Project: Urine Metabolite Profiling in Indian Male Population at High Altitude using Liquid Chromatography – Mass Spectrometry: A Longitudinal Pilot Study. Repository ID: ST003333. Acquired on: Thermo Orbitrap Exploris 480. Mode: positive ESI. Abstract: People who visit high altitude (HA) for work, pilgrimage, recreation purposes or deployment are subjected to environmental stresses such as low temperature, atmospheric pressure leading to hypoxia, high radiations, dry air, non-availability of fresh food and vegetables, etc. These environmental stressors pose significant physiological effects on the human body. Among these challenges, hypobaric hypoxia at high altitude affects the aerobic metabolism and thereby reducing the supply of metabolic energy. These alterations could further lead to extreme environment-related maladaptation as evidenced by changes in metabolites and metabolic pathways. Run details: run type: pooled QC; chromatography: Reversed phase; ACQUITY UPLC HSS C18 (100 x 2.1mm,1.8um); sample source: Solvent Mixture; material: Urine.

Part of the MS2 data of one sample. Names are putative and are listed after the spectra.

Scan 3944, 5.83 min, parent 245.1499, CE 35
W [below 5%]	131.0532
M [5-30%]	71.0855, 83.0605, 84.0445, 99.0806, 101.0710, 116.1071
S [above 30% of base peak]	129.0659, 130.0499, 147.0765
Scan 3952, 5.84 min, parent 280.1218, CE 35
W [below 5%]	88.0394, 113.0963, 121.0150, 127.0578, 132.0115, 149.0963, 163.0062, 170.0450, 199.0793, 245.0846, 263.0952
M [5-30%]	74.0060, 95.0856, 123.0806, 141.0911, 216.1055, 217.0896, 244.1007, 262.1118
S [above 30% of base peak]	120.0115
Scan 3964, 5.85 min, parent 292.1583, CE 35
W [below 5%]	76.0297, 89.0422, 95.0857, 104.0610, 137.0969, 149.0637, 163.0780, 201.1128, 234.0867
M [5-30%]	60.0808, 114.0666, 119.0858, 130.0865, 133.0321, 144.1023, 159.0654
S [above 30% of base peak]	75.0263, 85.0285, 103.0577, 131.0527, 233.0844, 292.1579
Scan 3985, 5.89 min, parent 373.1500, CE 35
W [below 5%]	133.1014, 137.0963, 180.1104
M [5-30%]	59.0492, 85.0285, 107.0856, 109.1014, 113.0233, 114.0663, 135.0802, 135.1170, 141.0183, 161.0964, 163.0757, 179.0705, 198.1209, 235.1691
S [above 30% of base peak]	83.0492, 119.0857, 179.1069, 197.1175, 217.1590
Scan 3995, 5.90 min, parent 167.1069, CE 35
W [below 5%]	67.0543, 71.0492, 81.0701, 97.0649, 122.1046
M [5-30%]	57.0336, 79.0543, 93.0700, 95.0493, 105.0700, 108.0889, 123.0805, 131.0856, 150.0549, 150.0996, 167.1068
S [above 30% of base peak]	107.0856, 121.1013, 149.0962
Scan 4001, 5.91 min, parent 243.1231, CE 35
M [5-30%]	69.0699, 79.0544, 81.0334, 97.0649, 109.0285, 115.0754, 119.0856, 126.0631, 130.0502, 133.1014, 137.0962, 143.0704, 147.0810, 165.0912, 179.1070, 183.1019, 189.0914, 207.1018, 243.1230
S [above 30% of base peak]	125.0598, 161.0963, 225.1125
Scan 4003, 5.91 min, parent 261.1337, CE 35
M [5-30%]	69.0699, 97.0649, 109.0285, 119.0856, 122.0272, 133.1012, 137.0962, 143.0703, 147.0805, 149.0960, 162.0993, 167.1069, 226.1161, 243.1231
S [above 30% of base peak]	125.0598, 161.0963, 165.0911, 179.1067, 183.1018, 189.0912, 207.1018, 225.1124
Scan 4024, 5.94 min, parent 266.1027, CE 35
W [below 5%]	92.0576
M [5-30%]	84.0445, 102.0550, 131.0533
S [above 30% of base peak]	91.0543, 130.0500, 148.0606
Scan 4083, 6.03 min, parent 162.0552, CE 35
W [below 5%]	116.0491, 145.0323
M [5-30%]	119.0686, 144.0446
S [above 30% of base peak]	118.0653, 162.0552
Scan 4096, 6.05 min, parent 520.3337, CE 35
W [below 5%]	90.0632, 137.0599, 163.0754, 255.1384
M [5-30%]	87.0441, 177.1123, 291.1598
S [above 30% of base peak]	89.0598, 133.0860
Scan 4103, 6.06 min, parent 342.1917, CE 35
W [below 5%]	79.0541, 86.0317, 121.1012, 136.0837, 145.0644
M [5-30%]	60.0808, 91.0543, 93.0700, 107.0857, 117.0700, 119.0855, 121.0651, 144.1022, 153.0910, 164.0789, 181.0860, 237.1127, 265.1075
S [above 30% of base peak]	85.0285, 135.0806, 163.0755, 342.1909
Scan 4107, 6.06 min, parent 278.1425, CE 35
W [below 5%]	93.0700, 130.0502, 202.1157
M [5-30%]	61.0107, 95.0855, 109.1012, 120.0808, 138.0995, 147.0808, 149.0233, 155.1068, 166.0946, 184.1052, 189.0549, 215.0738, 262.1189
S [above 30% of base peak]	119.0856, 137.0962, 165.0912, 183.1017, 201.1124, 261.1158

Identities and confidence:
3944 (245.1499): C11H20N2O4, [M+H]+, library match (level 2). SMILES CCCCCC(=O)NC(CCC(N)=O)C(=O)O.
Peak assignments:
m/z 147.0765 C5H11N2O3+ from *NC(CCC(N)=O)C(=O)O
m/z 130.0499 C5H8NO3+ from *C(CCC(N)=O)C(=O)O
m/z 129.0659 C5H9N2O2+
m/z 116.1071 C6H14NO+ from *NC(=O)CCCCC
m/z 101.0710 C4H9N2O+
m/z 99.0806 C6H11O+ from *C(=O)CCCCC
m/z 84.0445 C4H6NO+
m/z 83.0605 C4H7N2+
m/z 71.0855 C5H11+ from *CCCCC
3952 (280.1218): C11H22NO5S+; most likely C11H21NO5S as [M+H]+. No structure assigned. Class: Carboxylic acids and derivatives.
Peak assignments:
m/z 263.0952 C11H19O5S+
m/z 262.1118 C11H20NO4S+
m/z 244.1007 C11H18NO3S+
m/z 217.0896 C10H17O3S+
m/z 216.1055 C10H18NO2S+
m/z 141.0911 C8H13O2+
m/z 132.0115 C4H6NO2S+
m/z 127.0578 C7H11S+
m/z 123.0806 C8H11O+
m/z 120.0115 C3H6NO2S+
m/z 95.0856 C7H11+
m/z 88.0394 C3H6NO2+
m/z 74.0060 C2H4NS+
Possible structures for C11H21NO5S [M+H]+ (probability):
CCCCCC(O)C(SCC(N)C(=O)O)C(=O)O (in silico) 0.15
something else 0.85
3964 (292.1583): Ion formula probably C13H26NO4S+.
Peak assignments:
m/z 292.1579 C13H26NO4S+ precursor
m/z 233.0844 C10H17O4S+
m/z 201.1128 C10H17O4+
m/z 159.0654 C7H11O4+
m/z 144.1023 C7H14NO2+
m/z 137.0969 C9H13O+
m/z 133.0321 C5H9O2S+
m/z 131.0527 C6H11OS+
m/z 130.0865 C6H12NO2+
m/z 119.0858 C9H11+
m/z 103.0577 C5H11S+
m/z 95.0857 C7H11+
m/z 89.0422 C4H9S+
m/z 85.0285 C4H5O2+
m/z 75.0263 C3H7S+
m/z 60.0808 C3H10N+
3985 (373.1500): C17H25O9+; most likely C17H24O9 as [M+H]+. No structure assigned.
Peak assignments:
m/z 217.1590 C15H21O+
m/z 197.1175 C11H17O3+
m/z 179.1069 C11H15O2+
m/z 179.0705 C10H11O3+
m/z 163.0757 C10H11O2+
m/z 161.0964 C11H13O+
m/z 141.0183 C6H5O4+
m/z 137.0963 C9H13O+
m/z 135.1170 C10H15+
m/z 135.0802 C9H11O+
m/z 133.1014 C10H13+
m/z 119.0857 C9H11+
m/z 113.0233 C5H5O3+
m/z 109.1014 C8H13+
m/z 107.0856 C8H11+
m/z 85.0285 C4H5O2+
m/z 83.0492 C5H7O+
m/z 59.0492 C3H7O+
3995 (167.1069): The ion is C10H15O2+. Possibly formed in the source.
Peak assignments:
m/z 167.1068 C10H15O2+ precursor
m/z 149.0962 C10H13O+
m/z 131.0856 C10H11+
m/z 123.0805 C8H11O+
m/z 121.1013 C9H13+
m/z 107.0856 C8H11+
m/z 105.0700 C8H9+
m/z 95.0493 C6H7O+
m/z 93.0700 C7H9+
m/z 79.0543 C6H7+
m/z 71.0492 C4H7O+
m/z 67.0543 C5H7+
m/z 57.0336 C3H5O+
4001 (243.1231): The ion is C12H19O5+.
Peak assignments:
m/z 243.1230 C12H19O5+ precursor
m/z 225.1125 C12H17O4+
m/z 207.1018 C12H15O3+
m/z 189.0914 C12H13O2+
m/z 183.1019 C10H15O3+
m/z 179.1070 C11H15O2+
m/z 165.0912 C10H13O2+
m/z 161.0963 C11H13O+
m/z 147.0810 C10H11O+
m/z 143.0704 C7H11O3+
m/z 137.0962 C9H13O+
m/z 133.1014 C10H13+
m/z 125.0598 C7H9O2+
m/z 119.0856 C9H11+
m/z 115.0754 C6H11O2+
m/z 109.0285 C6H5O2+
m/z 97.0649 C6H9O+
m/z 81.0334 C5H5O+
m/z 79.0544 C6H7+
m/z 69.0699 C5H9+
4003 (261.1337): C12H21O6+; most likely C12H20O6 as [M+H]+. No structure assigned.
Peak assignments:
m/z 243.1231 C12H19O5+
m/z 225.1124 C12H17O4+
m/z 207.1018 C12H15O3+
m/z 189.0912 C12H13O2+
m/z 183.1018 C10H15O3+
m/z 179.1067 C11H15O2+
m/z 167.1069 C10H15O2+
m/z 165.0911 C10H13O2+
m/z 161.0963 C11H13O+
m/z 149.0960 C10H13O+
m/z 147.0805 C10H11O+
m/z 143.0703 C7H11O3+
m/z 137.0962 C9H13O+
m/z 133.1012 C10H13+
m/z 125.0598 C7H9O2+
m/z 119.0856 C9H11+
m/z 109.0285 C6H5O2+
m/z 97.0649 C6H9O+
m/z 69.0699 C5H9+
4024 (266.1027): C13H15NO5, seen as [M+H]+. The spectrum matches N-Phenylacetylglutamic acid, O=C(Cc1ccccc1)NC(CCC(=O)O)C(=O)O (MSI level 2). Isomers are not excluded. (Organic acids and derivatives > Carboxylic acids and derivatives).
Peak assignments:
m/z 148.0606 C5H10NO4+ from *NC(CCC(=O)O)C(=O)O
m/z 130.0500 C5H8NO3+
m/z 102.0550 C4H8NO2+
m/z 91.0543 C7H7+ benzyl/tropylium
m/z 84.0445 C4H6NO+
4083 (162.0552): Neutral formula C9H7NO2 ([M+H]+); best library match Indole-3-carboxylic acid, SMILES O=C(O)c1c[nH]c2ccccc12. A positional isomer or stereoisomer could give the same spectrum. Belongs to Organoheterocyclic compounds / Indoles and derivatives.
Peak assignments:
m/z 162.0552 C9H8NO2+ precursor
m/z 144.0446 C9H6NO+
m/z 118.0653 C8H8N+
m/z 116.0491 C8H6N+
4096 (520.3337): Level 2: undecaethylene glycol | C22H46O12 | [M+NH4]+ | OCCOCCOCCOCCOCCOCCOCCOCCOCCOCCOCCO. Belongs to Organic oxygen compounds > Organooxygen compounds.
Peak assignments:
m/z 177.1123 C8H17O4+ from *CCOCCOCCOCCO
m/z 133.0860 C6H13O3+ from *CCOCCOCCO
m/z 89.0598 C4H9O2+ from *CCOCCO
m/z 87.0441 C4H7O2+
4103 (342.1917): acylcarnitine; CAR 10:3;O2; C17H27NO6; [M+H]+.
Peak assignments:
m/z 342.1909 C17H28NO6+ precursor
m/z 265.1075 C14H17O5+
m/z 237.1127 C13H17O4+
m/z 181.0860 C10H13O3+
m/z 163.0755 C10H11O2+
m/z 153.0910 C9H13O2+
m/z 145.0644 C10H9O+
m/z 144.1022 C7H14NO2+
m/z 135.0806 C9H11O+
m/z 121.1012 C9H13+
m/z 121.0651 C8H9O+
m/z 119.0855 C9H11+
m/z 117.0700 C9H9+
m/z 107.0857 C8H11+
m/z 93.0700 C7H9+
m/z 91.0543 C7H7+
m/z 85.0285 C4H5O2+
m/z 60.0808 C3H10N+
4107 (278.1425): The ion is C12H24NO4S+.
Peak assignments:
m/z 261.1158 C12H21O4S+
m/z 215.0738 C10H15O3S+
m/z 201.1124 C10H17O4+
m/z 183.1017 C10H15O3+
m/z 165.0912 C10H13O2+
m/z 155.1068 C9H15O2+
m/z 147.0808 C10H11O+
m/z 137.0962 C9H13O+
m/z 119.0856 C9H11+
m/z 109.1012 C8H13+
m/z 95.0855 C7H11+
m/z 93.0700 C7H9+
m/z 61.0107 C2H5S+
